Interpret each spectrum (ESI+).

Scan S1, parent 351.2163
81.0699|33 [C6H9+]
93.0696|34 [C7H9+]
95.0852|49 [C7H11+]
97.0645|30 [C6H9O+]
105.0696|31 [C8H9+]
107.0853|40 [C8H11+]
109.0645|21 [C7H9O+]
109.1009|32 [C8H13+]
111.0801|20 [C7H11O+]
113.0959|21 [C7H13O+]
119.0852|34 [C9H11+]
121.1009|36
123.0801|24 [C8H11O+]
125.0958|21 [C8H13O+]
131.0852|35 [C10H11+]
133.1008|32
135.0800|21 [C9H11O+]
135.1166|20 [C10H15+]
137.0959|21 [C9H13O+]
143.0853|30 [C11H11+]
145.1008|44
147.1166|21 [C11H15+]
149.0958|100 [C10H13O+]
155.1062|50
157.1009|24 [C12H13+]
159.1165|27
163.1115|20 [C11H15O+]
171.1162|25
173.0956|24 [C12H13O+]
173.1321|21 [C13H17+]
269.1892|23 [C19H25O+]
287.1996|41 [C19H27O2+]
297.1838|23 [C20H25O2+]
315.1946|40 [C20H27O3+]
333.2050|51 [C20H29O4+]
351.2125|58 [precursor]
Level 3: related to the [M+H]+ ion of 5-[2-(furan-3-yl)ethyl]-8a-(hydroxymethyl)-5,6-dimethyl-3,4,4a,6,7,8-hexahydronaphthalene-1-carboxylic acid, CC1CCC2(CO)C(C(=O)O)=CCCC2C1(C)CCc1ccoc1, with +H2O (+18.0106 Da). Ion formula C20H31O5+. The link is tentative. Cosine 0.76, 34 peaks. Observed at 497 s.

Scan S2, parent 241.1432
81.0698|18 [C6H9+]
93.0697|18 [C7H9+]
95.0853|31 [C7H11+]
97.0645|9 [C6H9O+]
99.0438|9 [C5H7O2+]
105.0697|12 [C8H9+]
107.0853|43 [C8H11+]
109.1009|22 [C8H13+]
119.0852|20 [C9H11+]
121.1009|100
123.0800|19 [C8H11O+]
125.0958|43 [C8H13O+]
133.1008|12
135.0803|10 [C9H11O+]
135.1164|95 [C10H15+]
139.0750|9 [C8H11O2+]
145.1008|21
149.0956|9 [C10H13O+]
149.1320|10 [C11H17+]
153.1271|14 [C10H17O+]
159.1165|16
163.1114|49 [C11H15O+]
163.1477|11 [C12H19+]
165.0906|11 [C10H13O2+]
167.0699|12 [C9H11O3+]
177.1270|28 [C12H17O+]
177.1629|9
181.1219|37 [C11H17O2+]
187.1477|9
195.1374|15 [C12H19O2+]
205.1218|61 [C13H17O2+]
205.1574|10
223.0753|24
223.1322|57 [C13H19O3+]
223.1673|19
241.1428|66 [precursor]
Ion C13H21O4+, likely [M+H]+ of C13H20O4; structure open. Observed at 497 s.

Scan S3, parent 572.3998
81.0697|3
85.0649|3
87.0438|2
95.0852|2
97.0646|4 [C6H9O+]
99.0801|3
101.0596|4
103.0751|15 [C5H11O2+]
107.0853|3
109.0646|2
109.1009|2
115.0751|13 [C6H11O2+]
117.0907|29 [C6H13O2+]
121.1008|2
125.0959|2
131.0700|100 [C6H11O3+]
133.1008|2
171.1018|3
175.1326|13 [C9H19O3+]
189.1117|42 [C9H17O4+]
229.1426|3
233.1745|2
247.1533|6 [C12H23O5+]
447.3463|3
Ion C27H58NO11+, likely [M+NH4]+ of C27H54O11; structure open. Class: Organooxygen compounds. Observed at 498 s.
Possible structures for C27H54O11 [M+NH4]+ (probability): CC(O)COC(C)COC(C)COC(C)COC(C)COC(C)COC(C)COC(C)COC(C)C(=O)O (in silico): 0.21; CC(O)COC(C)COC(C)COC(C)C(=O)OC(C)COC(C)COC(C)COC(C)COC(C)CO: 0.06; CC(O)COC(C)COC(C)COC(C)COC(C)COC(C)COC(C)COC(C)COCCC(=O)O: 0.04; not listed: 0.69

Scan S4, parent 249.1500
81.0698|16 [C6H9+]
93.0697|16 [C7H9+]
95.0853|18 [C7H11+]
105.0696|20 [C8H9+]
107.0852|16 [C8H11+]
109.0646|21 [C7H9O+]
109.1009|19 [C8H13+]
119.0852|26 [C9H11+]
121.1009|15
123.0438|18 [C7H7O2+]
131.0852|13 [C10H11+]
133.1009|22
135.0801|15 [C9H11O+]
143.0852|14 [C11H11+]
145.1009|27
147.0800|14 [C10H11O+]
147.1166|18 [C11H15+]
157.1008|18 [C12H13+]
159.1164|16
161.0960|17 [C11H13O+]
161.1322|16 [C12H17+]
171.1164|20 [C13H15+]
173.0958|12 [C12H13O+]
175.0749|11 [C11H11O2+]
175.1116|16 [C12H15O+]
175.1477|15 [C13H19+]
185.1320|30 [C14H17+]
189.0904|18 [C12H13O2+]
189.1269|31 [C13H17O+]
191.1061|12 [C12H15O2+]
203.1426|52 [C14H19O+]
213.1270|26 [C15H17O+]
231.1020|16
231.1375|70 [C15H19O2+]
231.1724|14
249.1479|100 [precursor]
Composition C15H21O3+; not identified further. Observed at 499 s.
Possible structures for C15H20O3 [M+H]+ (probability): Damsin, C=C1C(=O)OC2C1CCC(C)C1CCC(=O)C12C: 0.09; parthenolide, C=C1C(=O)OC2C1CCC(C)=CCCC1(C)OC21: 0.08; not listed: 0.83

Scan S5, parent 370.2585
81.0699|13 [C6H9+]
93.0697|9 [C7H9+]
95.0853|14 [C7H11+]
105.0695|9 [C8H9+]
107.0853|15 [C8H11+]
109.1010|11 [C8H13+]
113.0594|14 [C6H9O2+]
119.0853|11 [C9H11+]
121.1009|15
123.0801|9 [C8H11O+]
133.1008|11
141.0542|10 [C7H9O3+]
145.1009|10
147.1165|16 [C11H15+]
157.0857|15 [C8H13O3+]
159.1166|9
161.1321|10 [C12H17+]
165.1271|34 [C11H17O+]
171.1012|10 [C9H15O3+]
173.1320|12 [C13H17+]
175.1478|10 [C13H19+]
177.1632|9 [C13H21+]
183.1014|23 [C10H15O3+]
187.1477|16 [C14H19+]
199.0959|18 [C10H15O4+]
203.1425|9 [C14H19O+]
217.1584|11
287.1996|24 [C19H27O2+]
289.2151|12 [C19H29O2+]
293.2096|17 [C18H29O3+]
299.1991|34 [C20H27O2+]
305.2099|21 [C19H29O3+]
317.2096|46 [C20H29O3+]
335.1837|11
335.2205|100 [C20H31O4+]
353.2316|36 [C20H33O5+]
Composition C20H36NO5+; not identified further. Observed at 501 s.

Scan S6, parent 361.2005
81.0699|38 [C6H9+]
91.0540|19 [C7H7+]
93.0697|30 [C7H9+]
95.0853|51 [C7H11+]
99.0438|27 [C5H7O2+]
105.0697|27 [C8H9+]
107.0853|46 [C8H11+]
109.0645|20 [C7H9O+]
109.1010|57 [C8H13+]
111.0438|33 [C6H7O2+]
119.0852|29 [C9H11+]
121.1008|34
123.1166|22 [C9H15+]
131.0851|30 [C10H11+]
133.1009|30
135.0802|16 [C9H11O+]
135.1164|18 [C10H15+]
143.0858|19 [C11H11+]
145.1007|36
147.1167|23 [C11H15+]
157.1010|26 [C12H13+]
159.1163|24
169.1012|19 [C13H13+]
171.1164|33 [C13H15+]
173.1319|22 [C13H17+]
187.1477|25 [C14H19+]
197.1323|16 [C15H17+]
237.1631|19 [C18H21+]
255.1738|16 [C18H23O+]
283.1687|37 [C19H23O2+]
311.1624|26
315.1952|16 [C20H27O3+]
325.1790|22 [C21H25O3+]
329.1729|29 [C20H25O4+]
343.2193|35
361.1962|100 [precursor]
Composition C21H29O5+; not identified further. Observed at 503 s.

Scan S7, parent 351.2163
81.0698|16 [C6H9+]
93.0697|18 [C7H9+]
95.0853|32 [C7H11+]
97.0646|32 [C6H9O+]
99.0439|13 [C5H7O2+]
105.0697|15 [C8H9+]
107.0853|22 [C8H11+]
109.0645|15 [C7H9O+]
109.1009|20 [C8H13+]
113.0958|52 [C7H13O+]
119.0852|18 [C9H11+]
121.0646|12 [C8H9O+]
121.1009|21
123.0801|16 [C8H11O+]
133.1008|18
135.1165|13 [C10H15+]
137.0959|14 [C9H13O+]
145.1008|19
147.1165|16 [C11H15+]
149.0960|13 [C10H13O+]
155.1063|100 [C9H15O2+]
157.1008|12 [C12H13+]
159.1166|20
161.0955|12 [C11H13O+]
163.1113|14 [C11H15O+]
165.0907|12 [C10H13O2+]
171.1163|13 [C13H15+]
173.1321|15 [C13H17+]
199.1477|14 [C15H19+]
269.1893|24 [C19H25O+]
287.1996|22 [C19H27O2+]
297.1839|18 [C20H25O2+]
305.2097|12 [C19H29O3+]
315.1946|40 [C20H27O3+]
333.2048|31 [C20H29O4+]
351.2112|30
Ion C20H31O5+, likely [M+H]+ of C20H30O5; structure open. Observed at 505 s.

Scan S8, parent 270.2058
81.0698|12 [C6H9+]
93.0697|4
95.0853|9 [C7H11+]
97.0647|3
105.0696|18 [C8H9+]
107.0852|8 [C8H11+]
109.1010|6 [C8H13+]
119.0853|12 [C9H11+]
121.1008|6
123.1164|3
133.1008|13
135.1165|6 [C10H15+]
145.1008|4
147.1165|11 [C11H15+]
149.1322|7 [C11H17+]
153.0907|10 [C9H13O2+]
159.1166|14
161.1321|86 [C12H17+]
163.1479|2
175.1478|4
177.1271|2
179.1065|5
179.1425|11 [C12H19O+]
189.1633|61 [C14H21+]
191.1788|2
199.1476|5 [C15H19+]
207.1739|70 [C14H23O+]
217.1583|31 [C15H21O+]
229.1615|5
235.1687|100 [C15H23O2+]
252.0726|3
253.1792|26 [C15H25O3+]
270.2051|9 [precursor]
Ion C15H28NO3+, likely [M+NH4]+ of C15H24O3; structure open. Observed at 508 s.

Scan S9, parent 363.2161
81.0334|17 [C5H5O+]
81.0698|20 [C6H9+]
91.0540|14 [C7H7+]
93.0697|20 [C7H9+]
95.0489|16 [C6H7O+]
95.0853|28 [C7H11+]
105.0696|22 [C8H9+]
107.0852|23 [C8H11+]
109.1009|20 [C8H13+]
111.0438|100 [C6H7O2+]
119.0852|20 [C9H11+]
121.1008|15
125.0594|12 [C7H9O2+]
131.0851|18 [C10H11+]
133.1008|20
143.0851|11 [C11H11+]
145.1008|16
147.1164|12 [C11H15+]
153.0906|14 [C9H13O2+]
157.1007|11 [C12H13+]
159.1165|13
161.1321|10 [C12H17+]
171.1164|11 [C13H15+]
177.0905|11 [C11H13O2+]
189.1268|16 [C13H17O+]
255.1734|10 [C18H23O+]
265.1578|10 [C19H21O+]
267.1736|13 [C19H23O+]
283.1682|34 [C19H23O2+]
285.1834|32 [C19H25O2+]
295.1680|17 [C20H23O2+]
301.1786|29 [C19H25O3+]
313.1786|24 [C20H25O3+]
331.1891|16 [C20H27O4+]
345.2052|14 [C21H29O4+]
363.2129|45 [precursor]
Ion C21H31O5+, likely [M+H]+ of C21H30O5; structure open. Observed at 510 s.
Possible structures for C21H30O5 [M+H]+ (probability): COC1C=C(CCC2(C)C(C)CCC3(C)C(C(=O)O)=CCCC32)C(=O)O1: 0.10; not listed: 0.90

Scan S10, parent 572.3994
103.0751|14 [C5H11O2+]
115.0750|3
117.0907|12 [C6H13O2+]
131.0700|100 [C6H11O3+]
175.1325|5 [C9H19O3+]
189.1117|6 [C9H17O4+]
247.1533|2
Ion C27H58NO11+, likely [M+NH4]+ of C27H54O11; structure open. Class: Organooxygen compounds. Observed at 511 s.
Possible structures for C27H54O11 [M+NH4]+ (probability): CC(O)COC(C)COC(C)COC(C)COC(C)COC(C)COC(C)COC(C)COC(C)C(=O)O (in silico): 0.21; CC(O)COC(C)COC(C)COC(C)C(=O)OC(C)COC(C)COC(C)COC(C)COC(C)CO: 0.06; CC(O)COC(C)COC(C)COC(C)COC(C)COC(C)COC(C)COC(C)COCCC(=O)O: 0.04; not listed: 0.69

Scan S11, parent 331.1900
81.0334|10 [C5H5O+]
81.0698|12 [C6H9+]
91.0541|7 [C7H7+]
93.0697|11 [C7H9+]
95.0489|10 [C6H7O+]
95.0852|16 [C7H11+]
105.0696|10 [C8H9+]
107.0853|13 [C8H11+]
109.1010|10 [C8H13+]
119.0853|11 [C9H11+]
121.1009|10
131.0852|9 [C10H11+]
133.1008|10
143.0850|8 [C11H11+]
145.1011|12
147.0801|8 [C10H11O+]
147.1164|9 [C11H15+]
157.1008|10 [C12H13+]
159.1164|7
161.0959|8 [C11H13O+]
171.1163|7 [C13H15+]
175.1114|8 [C12H15O+]
189.1270|8 [C13H17O+]
203.1060|31 [C13H15O2+]
215.1066|7 [C14H15O2+]
264.1674|8
267.1728|11 [C19H23O+]
283.1678|11 [C19H23O2+]
285.1831|14
295.1310|8
295.1676|13
301.1784|11 [C19H25O3+]
313.1414|16
313.1781|28 [C20H25O3+]
313.2153|8
331.1884|100 [precursor]
Composition C20H27O4+; not identified further. Observed at 511 s.

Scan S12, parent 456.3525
81.0700|4 [C6H9+]
85.0648|3
87.0804|4
93.0697|4
95.0489|3
95.0853|5 [C7H11+]
99.0437|3
99.0803|3
101.0959|3
105.0694|3
107.0853|5 [C8H11+]
109.0647|4
109.1011|4 [C8H13+]
111.0802|2
115.0752|4
117.0908|14 [C6H13O2+]
119.0853|5 [C9H11+]
121.1010|5
123.0801|3
131.1064|100 [C7H15O2+]
133.1007|4
135.0801|3
145.1011|4
147.1168|4
149.0956|3
153.0908|3
159.1165|3
165.0905|3
167.1064|3
175.1326|6 [C9H19O3+]
189.1480|14 [C10H21O3+]
233.1744|4
403.2462|5
424.1784|3
439.3247|6 [C22H47O8+]
447.3450|4
Ion C22H50NO8+, likely [M+NH4]+ of C22H46O8; structure open. Observed at 512 s.
Possible structures for C22H46O8 [M+NH4]+ (probability): COCC(C)OCC(C)OCC(C)OCC(C)OCC(C)OCC(C)OCC(C)O: 0.13; COC(C)COC(C)COC(C)COC(C)COC(C)COC(C)COC(C)CO: 0.07; not listed: 0.80

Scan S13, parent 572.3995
103.0751|15 [C5H11O2+]
115.0751|6 [C6H11O2+]
117.0907|11 [C6H13O2+]
131.0700|100 [C6H11O3+]
175.1325|5 [C9H19O3+]
189.1117|7 [C9H17O4+]
447.3451|2
Ion C27H58NO11+, likely [M+NH4]+ of C27H54O11; structure open. Class: Organooxygen compounds. Observed at 516 s.
Possible structures for C27H54O11 [M+NH4]+ (probability): CC(O)COC(C)COC(C)COC(C)COC(C)COC(C)COC(C)COC(C)COC(C)C(=O)O (in silico): 0.21; CC(O)COC(C)COC(C)COC(C)C(=O)OC(C)COC(C)COC(C)COC(C)COC(C)CO: 0.06; CC(O)COC(C)COC(C)COC(C)COC(C)COC(C)COC(C)COC(C)COCCC(=O)O: 0.04; not listed: 0.69

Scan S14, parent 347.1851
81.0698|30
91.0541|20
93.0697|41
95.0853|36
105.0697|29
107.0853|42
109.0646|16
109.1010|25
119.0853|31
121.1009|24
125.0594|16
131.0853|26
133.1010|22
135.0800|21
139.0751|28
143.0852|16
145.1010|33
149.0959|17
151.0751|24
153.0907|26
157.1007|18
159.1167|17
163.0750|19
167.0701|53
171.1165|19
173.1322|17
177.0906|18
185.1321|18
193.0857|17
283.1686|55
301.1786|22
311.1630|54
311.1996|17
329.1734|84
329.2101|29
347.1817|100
Unassigned. Observed at 518 s.

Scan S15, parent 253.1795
81.0698|38 [C6H9+]
85.0647|17 [C5H9O+]
93.0697|33 [C7H9+]
95.0853|68 [C7H11+]
105.0696|28 [C8H9+]
107.0853|41 [C8H11+]
109.0646|16 [C7H9O+]
109.1009|35 [C8H13+]
119.0852|52 [C9H11+]
121.1009|63
123.0802|16 [C8H11O+]
133.1008|56
135.1164|26 [C10H15+]
137.0957|16 [C9H13O+]
147.1165|32 [C11H15+]
149.0957|16 [C10H13O+]
149.1321|23 [C11H17+]
159.1165|30
161.0958|17
161.1321|19 [C12H17+]
165.0907|19 [C10H13O2+]
173.1321|19 [C13H17+]
175.1118|20 [C12H15O+]
175.1477|100 [C13H19+]
177.1270|18 [C12H17O+]
179.1061|21 [C11H15O2+]
189.1633|50 [C14H21+]
194.1085|24
199.1478|26 [C15H19+]
207.1371|22 [C13H19O2+]
207.1740|19 [C14H23O+]
209.1320|57
217.1582|56 [C15H21O+]
235.1326|21
235.1687|97 [C15H23O2+]
253.1797|32 [precursor]
Composition C15H25O3+; not identified further. Observed at 519 s.

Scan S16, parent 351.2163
81.0699|28 [C6H9+]
93.0697|30 [C7H9+]
95.0853|55 [C7H11+]
97.0647|32 [C6H9O+]
105.0697|27 [C8H9+]
107.0853|55 [C8H11+]
109.0646|23 [C7H9O+]
109.1009|37 [C8H13+]
113.0959|47 [C7H13O+]
119.0852|34 [C9H11+]
121.1009|37
123.0801|22 [C8H11O+]
123.1165|20 [C9H15+]
131.0852|20 [C10H11+]
133.1009|33
135.0801|21 [C9H11O+]
135.1166|20 [C10H15+]
137.0958|19 [C9H13O+]
145.1007|28
147.1166|26 [C11H15+]
149.0959|24 [C10H13O+]
155.1063|100 [C9H15O2+]
159.1166|31
163.1113|21 [C11H15O+]
167.1062|27 [C10H15O2+]
173.1322|50 [C13H17+]
175.1114|19 [C12H15O+]
199.1474|19 [C15H19+]
241.1947|19 [C18H25+]
259.2049|22 [C18H27O+]
269.1895|19 [C19H25O+]
287.1992|72 [C19H27O2+]
305.2115|21 [C19H29O3+]
315.1945|42 [C20H27O3+]
333.2044|64 [C20H29O4+]
351.2155|60 [precursor]
Composition C20H31O5+; not identified further. Observed at 520 s.

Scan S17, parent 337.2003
81.0698|30 [C6H9+]
83.0854|19 [C6H11+]
93.0697|23 [C7H9+]
95.0853|32 [C7H11+]
97.0282|27 [C5H5O2+]
97.0646|14 [C6H9O+]
99.0802|38 [C6H11O+]
105.0696|23 [C8H9+]
107.0853|28 [C8H11+]
109.0646|13 [C7H9O+]
109.1009|82 [C8H13+]
111.0803|15 [C7H11O+]
119.0852|27 [C9H11+]
121.1008|27
123.0801|18 [C8H11O+]
127.0750|65 [C7H11O2+]
127.1114|100 [C8H15O+]
131.0851|15 [C10H11+]
133.1008|20
135.1164|20 [C10H15+]
145.1010|21
147.1164|19 [C11H15+]
149.0230|14 [C8H5O3+]
149.0959|13 [C10H13O+]
151.0751|18 [C9H11O2+]
153.1270|28 [C10H17O+]
159.1165|20
173.1319|21 [C13H17+]
175.1113|13 [C12H15O+]
193.1216|24 [C12H17O2+]
273.1841|24 [C18H25O2+]
301.1785|21 [C19H25O3+]
301.2150|25
319.1877|20
319.2258|19
337.1999|85 [precursor]
Composition C19H29O5+; not identified further. Observed at 521 s.

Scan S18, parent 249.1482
81.0698|32 [C6H9+]
83.0854|27 [C6H11+]
93.0696|35 [C7H9+]
95.0853|45 [C7H11+]
105.0697|40 [C8H9+]
107.0853|49 [C8H11+]
109.0645|23 [C7H9O+]
109.1009|26 [C8H13+]
119.0852|49 [C9H11+]
121.1008|33
131.0852|23 [C10H11+]
133.1008|49
135.0800|26 [C9H11O+]
143.0853|30 [C11H11+]
145.1009|38
147.0800|23 [C10H11O+]
147.1165|32 [C11H15+]
149.0957|28 [C10H13O+]
157.1010|32 [C12H13+]
159.1163|26
161.0416|39
161.0957|35 [C11H13O+]
161.1321|36 [C12H17+]
171.1164|32 [C13H15+]
175.0750|27 [C11H11O2+]
175.1112|37 [C12H15O+]
185.1319|52 [C14H17+]
189.0906|31 [C12H13O2+]
189.1269|82 [C13H17O+]
189.1632|27
203.1428|59 [C14H19O+]
213.1272|23 [C15H17O+]
231.1011|51
231.1375|100 [C15H19O2+]
231.1728|25
249.1488|93 [precursor]
Composition C15H21O3+; not identified further. Observed at 521 s.
